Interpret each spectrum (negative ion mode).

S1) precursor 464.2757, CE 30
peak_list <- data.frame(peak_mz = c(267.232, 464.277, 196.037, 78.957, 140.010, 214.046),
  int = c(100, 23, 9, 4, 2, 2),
  label = c("C17H31O2-", "C22H43NO7P- precursor", "C5H11NO5P-", NA, NA, NA))
Which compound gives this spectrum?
[M-H]- of LPE 17:1, C22H44NO7P (rule-based lipid annotation). The chain is known only by its carbons and double bonds. Retention time: 74 s.

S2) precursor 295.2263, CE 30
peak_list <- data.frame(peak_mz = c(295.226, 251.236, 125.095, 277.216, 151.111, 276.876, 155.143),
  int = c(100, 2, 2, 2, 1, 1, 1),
  label = c("C18H31O3- precursor", "C17H31O- (CO2 lost)", "C8H13O-", "C18H29O2- (H2O lost)", "C10H15O-", NA, "C10H19O-"))
What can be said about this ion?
Composition C18H31O3-; not identified further. Likely class: Fatty Acyls. Confidence 1.00. Retention time: 59 s.

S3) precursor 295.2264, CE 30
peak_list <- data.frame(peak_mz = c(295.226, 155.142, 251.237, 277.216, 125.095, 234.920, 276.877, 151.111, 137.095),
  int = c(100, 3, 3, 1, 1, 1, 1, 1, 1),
  label = c("C18H31O3- precursor", "C10H19O-", "C17H31O- (CO2 lost)", "C18H29O2- (H2O lost)", "C8H13O-", NA, NA, "C10H15O-", "C9H13O-"))
What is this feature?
Composition C18H31O3-; not identified further. Confidence 0.98. Retention time: 54 s.

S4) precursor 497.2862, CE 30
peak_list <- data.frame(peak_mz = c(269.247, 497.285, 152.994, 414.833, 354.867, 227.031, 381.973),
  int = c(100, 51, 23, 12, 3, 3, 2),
  label = c("C17H33O2-", "C23H46O9P- precursor", "C3H6O5P-", NA, NA, NA, NA))
Annotation?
Lipid: LPG 17:0 (C23H47O9P, [M-H]-). Retention time: 73 s.

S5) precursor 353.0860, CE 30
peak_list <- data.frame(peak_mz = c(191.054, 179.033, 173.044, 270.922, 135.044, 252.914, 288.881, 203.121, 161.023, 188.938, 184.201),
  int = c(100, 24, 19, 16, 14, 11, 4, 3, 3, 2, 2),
  label = c("C7H11O6-", "C9H7O4-", "C7H9O5-", NA, "C8H7O2-", NA, NA, NA, "C9H5O3-", NA, NA))
What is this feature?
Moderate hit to Chlorogenic Acid, OC1(C(=O)O)CC(O)C(O)C(OC(=O)C=Cc2ccc(O)c(O)c2)C1; C16H18O9 as [M-H]-. The formula is firmer than the structure. Retention time: 47 s.

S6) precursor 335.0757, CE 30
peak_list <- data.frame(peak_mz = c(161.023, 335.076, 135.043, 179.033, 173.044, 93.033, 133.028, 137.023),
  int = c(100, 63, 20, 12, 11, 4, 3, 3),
  label = c("C9H5O3-", "C16H15O8- precursor", "C8H7O2-", "C9H7O4-", "C7H9O5-", "C6H5O-", NA, NA))
Annotation?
Likely formula C16H16O8 ([M-H]-, ion C16H15O8-). Confidence 0.87. Retention time: 59 s.
Candidates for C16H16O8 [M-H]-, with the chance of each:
  3-Caffeoylquinic acid lactone, O=C(C=Cc1ccc(O)c(O)c1)OC1CC2(O)CC(OC2=O)C1O: 0.10
  4-Caffeoyl-1,5-quinide, O=C(C=Cc1ccc(O)c(O)c1)OC1C(O)CC2(O)CC1OC2=O: 0.09
  4-o-caffeoylshikimic acid, O=C(C=Cc1ccc(O)c(O)c1)OC1C(O)C=C(C(=O)O)CC1O: 0.04
  Dactylifric acid, O=C(C=Cc1ccc(O)c(O)c1)OC1C=C(C(=O)O)CC(O)C1O: 0.04
  O=C(C=Cc1ccc(O)c(O)c1)OC1CC2(O)CC(O)C1OC2=O: 0.03
  none of these: 0.70

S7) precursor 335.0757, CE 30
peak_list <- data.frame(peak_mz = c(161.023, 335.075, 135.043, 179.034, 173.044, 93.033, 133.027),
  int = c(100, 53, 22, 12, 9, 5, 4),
  label = c("C9H5O3-", "C16H15O8- precursor", "C8H7O2-", "C9H7O4-", "C7H9O5-", NA, NA))
What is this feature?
Likely formula C16H16O8 ([M-H]-, ion C16H15O8-). Confidence 0.87. Retention time: 74 s.
Candidates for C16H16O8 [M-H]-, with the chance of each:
  3-Caffeoylquinic acid lactone, O=C(C=Cc1ccc(O)c(O)c1)OC1CC2(O)CC(OC2=O)C1O: 0.10
  4-Caffeoyl-1,5-quinide, O=C(C=Cc1ccc(O)c(O)c1)OC1C(O)CC2(O)CC1OC2=O: 0.09
  4-o-caffeoylshikimic acid, O=C(C=Cc1ccc(O)c(O)c1)OC1C(O)C=C(C(=O)O)CC1O: 0.04
  Dactylifric acid, O=C(C=Cc1ccc(O)c(O)c1)OC1C=C(C(=O)O)CC(O)C1O: 0.04
  O=C(C=Cc1ccc(O)c(O)c1)OC1CC2(O)CC(O)C1OC2=O: 0.03
  none of these: 0.70

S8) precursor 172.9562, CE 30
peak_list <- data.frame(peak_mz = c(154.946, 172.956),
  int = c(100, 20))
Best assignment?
Composition C7H3Cl2O-; not identified further. May be an in-source fragment. Confidence 0.92. Retention time: 58 s.

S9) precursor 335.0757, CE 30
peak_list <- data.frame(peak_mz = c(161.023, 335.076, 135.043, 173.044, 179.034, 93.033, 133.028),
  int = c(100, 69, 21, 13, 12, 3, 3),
  label = c("C9H5O3-", "C16H15O8- precursor", "C8H7O2-", "C7H9O5-", "C9H7O4-", NA, NA))
Which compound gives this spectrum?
Likely formula C16H16O8 ([M-H]-, ion C16H15O8-). Confidence 0.87. Retention time: 62 s.
Candidates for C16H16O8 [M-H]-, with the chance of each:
  3-Caffeoylquinic acid lactone, O=C(C=Cc1ccc(O)c(O)c1)OC1CC2(O)CC(OC2=O)C1O: 0.10
  4-Caffeoyl-1,5-quinide, O=C(C=Cc1ccc(O)c(O)c1)OC1C(O)CC2(O)CC1OC2=O: 0.09
  4-o-caffeoylshikimic acid, O=C(C=Cc1ccc(O)c(O)c1)OC1C(O)C=C(C(=O)O)CC1O: 0.04
  Dactylifric acid, O=C(C=Cc1ccc(O)c(O)c1)OC1C=C(C(=O)O)CC(O)C1O: 0.04
  O=C(C=Cc1ccc(O)c(O)c1)OC1CC2(O)CC(O)C1OC2=O: 0.03
  none of these: 0.70

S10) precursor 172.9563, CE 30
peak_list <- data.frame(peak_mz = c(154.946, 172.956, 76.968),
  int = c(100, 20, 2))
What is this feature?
Composition C7H3Cl2O-; not identified further. May be an in-source fragment. Confidence 0.97. Retention time: 63 s.

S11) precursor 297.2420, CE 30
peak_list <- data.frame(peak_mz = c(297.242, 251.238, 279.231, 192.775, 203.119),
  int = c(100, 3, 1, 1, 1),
  label = c("C18H33O3- precursor", "C17H31O- (CH2O2 lost)", "C18H31O2- (H2O lost)", NA, NA))
Best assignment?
Composition C18H33O3-; not identified further. May be an in-source fragment. Confidence 0.97. Retention time: 63 s.

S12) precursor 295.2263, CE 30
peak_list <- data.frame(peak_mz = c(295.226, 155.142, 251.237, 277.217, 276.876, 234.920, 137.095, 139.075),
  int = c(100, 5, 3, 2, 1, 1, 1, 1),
  label = c("C18H31O3- precursor", "C10H19O-", "C17H31O- (CO2 lost)", "C18H29O2- (H2O lost)", NA, NA, "C9H13O-", "C8H11O2-"))
Annotation?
Composition C18H31O3-; not identified further. Confidence 0.98. Retention time: 51 s.

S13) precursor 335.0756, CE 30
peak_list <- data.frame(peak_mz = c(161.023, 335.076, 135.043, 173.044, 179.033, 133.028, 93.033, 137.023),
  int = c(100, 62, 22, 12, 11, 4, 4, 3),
  label = c("C9H5O3-", "C16H15O8- precursor", "C8H7O2-", "C7H9O5-", "C9H7O4-", "C8H5O2-", NA, NA))
Identity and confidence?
Likely formula C16H16O8 ([M-H]-, ion C16H15O8-). Likely class: Cinnamic acids and derivatives. Confidence 0.87. Retention time: 46 s.
Candidates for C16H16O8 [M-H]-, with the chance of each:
  3-Caffeoylquinic acid lactone, O=C(C=Cc1ccc(O)c(O)c1)OC1CC2(O)CC(OC2=O)C1O: 0.10
  4-Caffeoyl-1,5-quinide, O=C(C=Cc1ccc(O)c(O)c1)OC1C(O)CC2(O)CC1OC2=O: 0.09
  4-o-caffeoylshikimic acid, O=C(C=Cc1ccc(O)c(O)c1)OC1C(O)C=C(C(=O)O)CC1O: 0.04
  Dactylifric acid, O=C(C=Cc1ccc(O)c(O)c1)OC1C=C(C(=O)O)CC(O)C1O: 0.04
  O=C(C=Cc1ccc(O)c(O)c1)OC1CC2(O)CC(O)C1OC2=O: 0.03
  none of these: 0.70

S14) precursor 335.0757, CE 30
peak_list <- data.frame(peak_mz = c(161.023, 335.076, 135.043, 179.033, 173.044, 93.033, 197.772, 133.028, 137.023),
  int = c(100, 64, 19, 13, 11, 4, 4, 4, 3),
  label = c("C9H5O3-", "C16H15O8- precursor", "C8H7O2-", "C9H7O4-", "C7H9O5-", "C6H5O-", NA, "C8H5O2-", NA))
Identity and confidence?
Likely formula C16H16O8 ([M-H]-, ion C16H15O8-). Likely class: Cinnamic acids and derivatives. Confidence 0.87. Retention time: 64 s.
Candidates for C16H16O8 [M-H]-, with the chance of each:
  3-Caffeoylquinic acid lactone, O=C(C=Cc1ccc(O)c(O)c1)OC1CC2(O)CC(OC2=O)C1O: 0.10
  4-Caffeoyl-1,5-quinide, O=C(C=Cc1ccc(O)c(O)c1)OC1C(O)CC2(O)CC1OC2=O: 0.09
  4-o-caffeoylshikimic acid, O=C(C=Cc1ccc(O)c(O)c1)OC1C(O)C=C(C(=O)O)CC1O: 0.04
  Dactylifric acid, O=C(C=Cc1ccc(O)c(O)c1)OC1C=C(C(=O)O)CC(O)C1O: 0.04
  O=C(C=Cc1ccc(O)c(O)c1)OC1CC2(O)CC(O)C1OC2=O: 0.03
  none of these: 0.70

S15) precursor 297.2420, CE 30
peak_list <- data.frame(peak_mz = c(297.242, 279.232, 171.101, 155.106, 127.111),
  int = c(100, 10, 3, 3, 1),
  label = c("C18H33O3- precursor", "C18H31O2- (H2O lost)", "C9H15O3-", "C9H15O2-", "C8H15O-"))
What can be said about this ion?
Composition C18H33O3-; not identified further. Confidence 1.00. Retention time: 74 s.

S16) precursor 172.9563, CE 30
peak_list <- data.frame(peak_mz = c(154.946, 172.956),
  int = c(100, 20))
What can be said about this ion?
Composition C7H3Cl2O-; not identified further. May be an in-source fragment. Confidence 0.92. Retention time: 60 s.

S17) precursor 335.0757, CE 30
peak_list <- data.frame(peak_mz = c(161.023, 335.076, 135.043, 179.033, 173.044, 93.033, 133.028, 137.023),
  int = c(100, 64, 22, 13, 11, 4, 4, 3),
  label = c("C9H5O3-", "C16H15O8- precursor", "C8H7O2-", "C9H7O4-", "C7H9O5-", "C6H5O-", NA, NA))
Annotation?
Likely formula C16H16O8 ([M-H]-, ion C16H15O8-). Likely class: Cinnamic acids and derivatives. Confidence 0.87. Retention time: 54 s.
Candidates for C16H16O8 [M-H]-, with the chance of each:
  3-Caffeoylquinic acid lactone, O=C(C=Cc1ccc(O)c(O)c1)OC1CC2(O)CC(OC2=O)C1O: 0.10
  4-Caffeoyl-1,5-quinide, O=C(C=Cc1ccc(O)c(O)c1)OC1C(O)CC2(O)CC1OC2=O: 0.09
  4-o-caffeoylshikimic acid, O=C(C=Cc1ccc(O)c(O)c1)OC1C(O)C=C(C(=O)O)CC1O: 0.04
  Dactylifric acid, O=C(C=Cc1ccc(O)c(O)c1)OC1C=C(C(=O)O)CC(O)C1O: 0.04
  O=C(C=Cc1ccc(O)c(O)c1)OC1CC2(O)CC(O)C1OC2=O: 0.03
  none of these: 0.70

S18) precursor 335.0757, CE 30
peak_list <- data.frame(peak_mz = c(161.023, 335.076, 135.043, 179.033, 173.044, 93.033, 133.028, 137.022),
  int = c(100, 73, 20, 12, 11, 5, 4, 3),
  label = c("C9H5O3-", "C16H15O8- precursor", "C8H7O2-", "C9H7O4-", "C7H9O5-", "C6H5O-", "C8H5O2-", NA))
What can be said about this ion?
Likely formula C16H16O8 ([M-H]-, ion C16H15O8-). Likely class: Cinnamic acids and derivatives. Confidence 0.87. Retention time: 51 s.
Candidates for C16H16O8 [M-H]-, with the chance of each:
  3-Caffeoylquinic acid lactone, O=C(C=Cc1ccc(O)c(O)c1)OC1CC2(O)CC(OC2=O)C1O: 0.10
  4-Caffeoyl-1,5-quinide, O=C(C=Cc1ccc(O)c(O)c1)OC1C(O)CC2(O)CC1OC2=O: 0.09
  4-o-caffeoylshikimic acid, O=C(C=Cc1ccc(O)c(O)c1)OC1C(O)C=C(C(=O)O)CC1O: 0.04
  Dactylifric acid, O=C(C=Cc1ccc(O)c(O)c1)OC1C=C(C(=O)O)CC(O)C1O: 0.04
  O=C(C=Cc1ccc(O)c(O)c1)OC1CC2(O)CC(O)C1OC2=O: 0.03
  none of these: 0.70

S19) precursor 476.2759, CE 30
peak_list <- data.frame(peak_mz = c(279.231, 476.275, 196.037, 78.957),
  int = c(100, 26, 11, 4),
  label = c("C18H31O2-", "C23H43NO7P- precursor", "C5H11NO5P-", NA))
What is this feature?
Fragments are those of a lysophosphatidylethanolamine. Mass fits LPE 18:2, C23H44NO7P, as [M-H]-. Retention time: 72 s.

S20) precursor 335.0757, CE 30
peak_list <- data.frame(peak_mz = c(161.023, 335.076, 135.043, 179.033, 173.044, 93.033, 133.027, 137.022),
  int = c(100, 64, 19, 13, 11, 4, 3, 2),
  label = c("C9H5O3-", "C16H15O8- precursor", "C8H7O2-", "C9H7O4-", "C7H9O5-", NA, NA, NA))
Annotation?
Likely formula C16H16O8 ([M-H]-, ion C16H15O8-). Confidence 0.87. Retention time: 56 s.
Candidates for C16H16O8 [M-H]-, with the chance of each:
  3-Caffeoylquinic acid lactone, O=C(C=Cc1ccc(O)c(O)c1)OC1CC2(O)CC(OC2=O)C1O: 0.10
  4-Caffeoyl-1,5-quinide, O=C(C=Cc1ccc(O)c(O)c1)OC1C(O)CC2(O)CC1OC2=O: 0.09
  4-o-caffeoylshikimic acid, O=C(C=Cc1ccc(O)c(O)c1)OC1C(O)C=C(C(=O)O)CC1O: 0.04
  Dactylifric acid, O=C(C=Cc1ccc(O)c(O)c1)OC1C=C(C(=O)O)CC(O)C1O: 0.04
  O=C(C=Cc1ccc(O)c(O)c1)OC1CC2(O)CC(O)C1OC2=O: 0.03
  none of these: 0.70

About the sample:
Source: Homo sapiens
MS platform: Thermo Q Exactive Plus Orbitrap
Run details: time: time point 8; material: jejunum lumen supernatant; method: CSH, negative mode; factor: Time point 8
Title: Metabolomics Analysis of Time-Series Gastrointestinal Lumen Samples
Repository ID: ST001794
